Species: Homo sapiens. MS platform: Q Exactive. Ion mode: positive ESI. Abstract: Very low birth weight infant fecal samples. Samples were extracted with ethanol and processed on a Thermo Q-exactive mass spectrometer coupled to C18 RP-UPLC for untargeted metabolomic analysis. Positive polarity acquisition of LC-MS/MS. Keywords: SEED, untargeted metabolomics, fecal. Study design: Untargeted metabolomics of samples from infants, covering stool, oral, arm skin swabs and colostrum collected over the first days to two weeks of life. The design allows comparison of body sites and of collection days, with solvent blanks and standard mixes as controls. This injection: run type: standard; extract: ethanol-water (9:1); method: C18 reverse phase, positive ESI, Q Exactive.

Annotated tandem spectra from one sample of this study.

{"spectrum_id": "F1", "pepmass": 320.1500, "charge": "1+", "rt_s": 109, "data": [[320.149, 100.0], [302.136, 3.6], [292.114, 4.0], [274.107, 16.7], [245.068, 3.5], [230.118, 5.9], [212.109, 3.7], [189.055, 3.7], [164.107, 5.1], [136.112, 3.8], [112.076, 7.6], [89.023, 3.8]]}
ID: Tentative composition C17H22NO5+. Confidence 0.79.
Annotated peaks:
- 89.023 C3H5O3+
- 112.076 C6H10NO+
- 136.112 C9H14N+
- 164.107 C10H14NO+
- 189.055 C11H9O3+
- 212.109 C14H14NO+
- 230.118 C14H16NO2+ (loss of C3H6O3)
- 245.068 C13H11NO4+•
- 274.107 C15H16NO4+ (loss of C2H6O)
- 320.149 precursor

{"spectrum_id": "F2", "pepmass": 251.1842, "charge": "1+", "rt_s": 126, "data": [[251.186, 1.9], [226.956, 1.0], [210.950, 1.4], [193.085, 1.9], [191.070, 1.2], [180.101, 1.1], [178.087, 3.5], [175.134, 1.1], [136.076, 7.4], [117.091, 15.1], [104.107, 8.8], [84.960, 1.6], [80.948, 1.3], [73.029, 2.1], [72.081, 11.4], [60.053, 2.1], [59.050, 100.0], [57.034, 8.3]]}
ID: Likely formula C12H26O5 ([M+H]+, ion C12H27O5+). Confidence 0.97.
Annotated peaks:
- 57.034 C3H5O+
- 59.050 C3H7O+
- 117.091 C6H13O2+
- 251.186 precursor
Structure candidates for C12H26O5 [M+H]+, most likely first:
- Tetrapropylene glycol, CC(O)COC(C)COC(C)COC(C)CO: 0.48
- CC(O)COCC(C)OC(C)COCC(C)O: 0.06
- 3-[3-[3-(3-hydroxypropoxy)propoxy]propoxy]propan-1-ol, OCCCOCCCOCCCOCCCO: 0.05
- CC(O)COC(C)COCC(C)OCC(C)O: 0.03
- not listed: 0.38

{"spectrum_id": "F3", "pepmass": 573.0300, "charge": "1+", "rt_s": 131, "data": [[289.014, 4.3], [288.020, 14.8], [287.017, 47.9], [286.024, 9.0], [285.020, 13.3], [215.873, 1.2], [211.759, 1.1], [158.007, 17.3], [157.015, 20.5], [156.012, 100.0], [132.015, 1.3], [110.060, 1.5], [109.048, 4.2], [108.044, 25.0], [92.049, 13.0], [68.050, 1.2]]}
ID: No confident match or formula.
